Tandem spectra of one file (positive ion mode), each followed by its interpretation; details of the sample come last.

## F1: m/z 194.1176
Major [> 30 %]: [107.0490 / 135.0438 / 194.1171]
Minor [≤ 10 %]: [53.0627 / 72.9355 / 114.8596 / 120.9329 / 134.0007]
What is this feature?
Composition C11H16NO2+; not identified further. (p = 0.99). RT = 10.3 min.
Peaks: m/z 107.0490 C7H7O+; m/z 135.0438 C8H7O2+; m/z 194.1171 C11H16NO2+ (precursor)

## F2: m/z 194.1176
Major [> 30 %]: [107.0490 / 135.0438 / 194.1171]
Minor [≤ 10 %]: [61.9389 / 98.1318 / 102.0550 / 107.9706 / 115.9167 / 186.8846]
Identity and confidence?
Composition C11H16NO2+; not identified further. (p = 0.99). RT = 10.3 min.
Peaks: m/z 102.0550 C4H8NO2+; m/z 107.0490 C7H7O+; m/z 135.0438 C8H7O2+; m/z 194.1171 C11H16NO2+ (precursor)

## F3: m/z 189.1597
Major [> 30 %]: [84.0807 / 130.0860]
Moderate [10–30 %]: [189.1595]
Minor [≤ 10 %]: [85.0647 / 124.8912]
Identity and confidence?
Composition C9H21N2O2+; not identified further. Likely class: Carboxylic acids and derivatives. (p = 1.00). RT = 10.4 min.
Peaks: m/z 84.0807 C5H10N+; m/z 130.0860 C6H12NO2+; m/z 189.1595 C9H21N2O2+ (precursor)

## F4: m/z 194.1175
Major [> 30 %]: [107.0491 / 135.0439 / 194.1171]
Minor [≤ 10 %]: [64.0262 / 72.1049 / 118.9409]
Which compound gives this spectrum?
Composition C11H16NO2+; not identified further. (p = 1.00). RT = 10.4 min.
Peaks: m/z 107.0491 C7H7O+; m/z 135.0439 C8H7O2+; m/z 194.1171 C11H16NO2+ (precursor)

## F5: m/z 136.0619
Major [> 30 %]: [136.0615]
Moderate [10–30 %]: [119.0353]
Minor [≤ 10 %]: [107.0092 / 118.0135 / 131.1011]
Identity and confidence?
Composition C5H6N5+; not identified further. (p = 1.00). RT = 10.5 min.
Peaks: m/z 119.0353 C5H3N4+; m/z 136.0615 C5H6N5+ (precursor)

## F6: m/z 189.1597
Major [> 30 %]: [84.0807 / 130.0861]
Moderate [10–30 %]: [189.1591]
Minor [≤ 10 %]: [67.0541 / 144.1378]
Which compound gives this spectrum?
Composition C9H21N2O2+; not identified further. Likely class: Carboxylic acids and derivatives. (p = 1.00). RT = 10.5 min.
Peaks: m/z 84.0807 C5H10N+; m/z 130.0861 C6H12NO2+; m/z 189.1591 C9H21N2O2+ (precursor)

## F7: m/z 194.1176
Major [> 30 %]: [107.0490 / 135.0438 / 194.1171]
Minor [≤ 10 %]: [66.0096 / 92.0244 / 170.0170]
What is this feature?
Composition C11H16NO2+; not identified further. (p = 0.99). RT = 10.5 min.
Peaks: m/z 107.0490 C7H7O+; m/z 135.0438 C8H7O2+; m/z 194.1171 C11H16NO2+ (precursor)

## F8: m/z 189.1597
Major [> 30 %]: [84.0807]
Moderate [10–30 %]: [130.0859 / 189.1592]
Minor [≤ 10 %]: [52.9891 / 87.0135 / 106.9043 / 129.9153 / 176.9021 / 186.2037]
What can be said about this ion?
Composition C9H21N2O2+; not identified further. (p = 1.00). RT = 10.6 min.
Peaks: m/z 84.0807 C5H10N+; m/z 130.0859 C6H12NO2+; m/z 189.1592 C9H21N2O2+ (precursor)

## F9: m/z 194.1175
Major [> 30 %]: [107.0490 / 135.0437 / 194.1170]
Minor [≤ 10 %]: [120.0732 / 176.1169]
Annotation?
Composition C11H16NO2+; not identified further. (p = 0.99). RT = 10.6 min.
Peaks: m/z 107.0490 C7H7O+; m/z 135.0437 C8H7O2+; m/z 194.1170 C11H16NO2+ (precursor)

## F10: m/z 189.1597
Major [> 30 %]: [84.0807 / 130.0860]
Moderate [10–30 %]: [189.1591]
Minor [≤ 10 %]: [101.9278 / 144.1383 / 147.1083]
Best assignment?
Composition C9H21N2O2+; not identified further. Likely class: Carboxylic acids and derivatives. (p = 1.00). RT = 10.7 min.
Peaks: m/z 84.0807 C5H10N+; m/z 130.0860 C6H12NO2+; m/z 189.1591 C9H21N2O2+ (precursor)

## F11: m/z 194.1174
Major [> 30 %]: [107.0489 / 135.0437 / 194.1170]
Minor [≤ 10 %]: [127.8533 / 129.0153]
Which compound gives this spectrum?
Composition C11H16NO2+; not identified further. (p = 0.99). RT = 10.7 min.
Peaks: m/z 107.0489 C7H7O+; m/z 135.0437 C8H7O2+; m/z 194.1170 C11H16NO2+ (precursor)

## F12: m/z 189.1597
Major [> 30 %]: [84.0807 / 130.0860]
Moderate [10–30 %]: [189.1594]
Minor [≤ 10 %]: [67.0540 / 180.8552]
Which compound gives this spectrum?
Composition C9H21N2O2+; not identified further. Likely class: Carboxylic acids and derivatives. (p = 1.00). RT = 10.7 min.
Peaks: m/z 84.0807 C5H10N+; m/z 130.0860 C6H12NO2+; m/z 189.1594 C9H21N2O2+ (precursor)

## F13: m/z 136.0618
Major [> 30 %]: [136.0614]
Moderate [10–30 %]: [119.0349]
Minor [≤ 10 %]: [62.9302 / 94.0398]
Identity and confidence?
Composition C5H6N5+; not identified further. (p = 1.00). RT = 10.8 min.
Peaks: m/z 94.0398 C4H4N3+; m/z 119.0349 C5H3N4+; m/z 136.0614 C5H6N5+ (precursor)

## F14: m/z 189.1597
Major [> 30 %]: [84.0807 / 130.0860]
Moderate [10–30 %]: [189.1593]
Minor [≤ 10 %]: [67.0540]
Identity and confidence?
Composition C9H21N2O2+; not identified further. Likely class: Carboxylic acids and derivatives. (p = 1.00). RT = 10.8 min.
Peaks: m/z 84.0807 C5H10N+; m/z 130.0860 C6H12NO2+; m/z 189.1593 C9H21N2O2+ (precursor)

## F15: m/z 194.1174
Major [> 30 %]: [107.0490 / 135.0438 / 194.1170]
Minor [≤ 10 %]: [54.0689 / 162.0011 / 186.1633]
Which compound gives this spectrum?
Composition C11H16NO2+; not identified further. (p = 1.00). RT = 10.9 min.
Peaks: m/z 107.0490 C7H7O+; m/z 135.0438 C8H7O2+; m/z 194.1170 C11H16NO2+ (precursor)

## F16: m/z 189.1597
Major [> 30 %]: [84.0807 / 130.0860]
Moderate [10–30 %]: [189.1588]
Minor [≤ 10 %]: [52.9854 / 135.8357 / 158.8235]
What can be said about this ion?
Composition C9H21N2O2+; not identified further. (p = 1.00). RT = 10.9 min.
Peaks: m/z 84.0807 C5H10N+; m/z 130.0860 C6H12NO2+; m/z 189.1588 C9H21N2O2+ (precursor)

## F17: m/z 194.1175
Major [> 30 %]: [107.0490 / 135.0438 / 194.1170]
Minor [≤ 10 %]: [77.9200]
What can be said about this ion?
Composition C11H16NO2+; not identified further. (p = 0.99). RT = 10.9 min.
Peaks: m/z 107.0490 C7H7O+; m/z 135.0438 C8H7O2+; m/z 194.1170 C11H16NO2+ (precursor)

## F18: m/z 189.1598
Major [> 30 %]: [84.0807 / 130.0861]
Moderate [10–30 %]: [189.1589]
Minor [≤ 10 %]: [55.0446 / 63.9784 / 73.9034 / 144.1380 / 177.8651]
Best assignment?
Composition C9H21N2O2+; not identified further. Likely class: Carboxylic acids and derivatives. (p = 1.00). RT = 11.0 min.
Peaks: m/z 84.0807 C5H10N+; m/z 130.0861 C6H12NO2+; m/z 189.1589 C9H21N2O2+ (precursor)

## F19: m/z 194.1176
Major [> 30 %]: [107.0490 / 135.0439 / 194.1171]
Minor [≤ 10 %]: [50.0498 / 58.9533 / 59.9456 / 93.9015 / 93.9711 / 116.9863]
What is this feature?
Composition C11H16NO2+; not identified further. (p = 0.99). RT = 11.0 min.
Peaks: m/z 107.0490 C7H7O+; m/z 135.0439 C8H7O2+; m/z 194.1171 C11H16NO2+ (precursor)

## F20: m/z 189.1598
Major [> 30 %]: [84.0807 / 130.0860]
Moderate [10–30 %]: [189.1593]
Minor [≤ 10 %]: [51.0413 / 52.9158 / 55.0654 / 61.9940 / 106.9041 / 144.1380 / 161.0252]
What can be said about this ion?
Composition C9H21N2O2+; not identified further. (p = 1.00). RT = 11.1 min.
Peaks: m/z 84.0807 C5H10N+; m/z 130.0860 C6H12NO2+; m/z 189.1593 C9H21N2O2+ (precursor)

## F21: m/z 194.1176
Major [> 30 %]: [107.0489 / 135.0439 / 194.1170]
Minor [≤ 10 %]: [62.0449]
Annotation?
Composition C11H16NO2+; not identified further. (p = 0.99). RT = 11.1 min.
Peaks: m/z 107.0489 C7H7O+; m/z 135.0439 C8H7O2+; m/z 194.1170 C11H16NO2+ (precursor)

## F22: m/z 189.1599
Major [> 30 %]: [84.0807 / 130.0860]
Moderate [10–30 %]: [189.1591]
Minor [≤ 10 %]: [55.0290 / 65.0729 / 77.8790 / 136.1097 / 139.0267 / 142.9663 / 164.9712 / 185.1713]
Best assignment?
Composition C9H21N2O2+; not identified further. Likely class: Carboxylic acids and derivatives. (p = 1.00). RT = 11.2 min.
Peaks: m/z 84.0807 C5H10N+; m/z 130.0860 C6H12NO2+; m/z 189.1591 C9H21N2O2+ (precursor)

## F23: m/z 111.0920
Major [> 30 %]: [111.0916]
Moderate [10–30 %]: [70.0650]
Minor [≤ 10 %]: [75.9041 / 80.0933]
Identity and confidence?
Composition C6H11N2+; not identified further. (p = 0.96). RT = 11.2 min.
Peaks: m/z 70.0650 C4H8N+; m/z 111.0916 C6H11N2+ (precursor)

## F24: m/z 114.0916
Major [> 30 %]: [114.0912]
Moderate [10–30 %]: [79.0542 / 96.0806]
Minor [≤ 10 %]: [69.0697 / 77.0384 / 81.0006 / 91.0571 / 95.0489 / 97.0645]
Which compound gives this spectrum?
Composition C6H12NO+; not identified further. (p = 1.00). RT = 11.3 min.
Peaks: m/z 69.0697 C5H9+; m/z 79.0542 C6H7+; m/z 96.0806 C6H10N+; m/z 97.0645 C6H9O+; m/z 114.0912 C6H12NO+ (precursor)

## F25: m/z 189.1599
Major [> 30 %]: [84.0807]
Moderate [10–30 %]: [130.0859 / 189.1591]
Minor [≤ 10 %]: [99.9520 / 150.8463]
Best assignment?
Composition C9H21N2O2+; not identified further. Likely class: Carboxylic acids and derivatives. (p = 1.00). RT = 11.3 min.
Peaks: m/z 84.0807 C5H10N+; m/z 130.0859 C6H12NO2+; m/z 189.1591 C9H21N2O2+ (precursor)

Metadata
Instrument: Thermo Fusion
Method: positive ion mode
Material: metabolite standards
Run type: standard
Dataset: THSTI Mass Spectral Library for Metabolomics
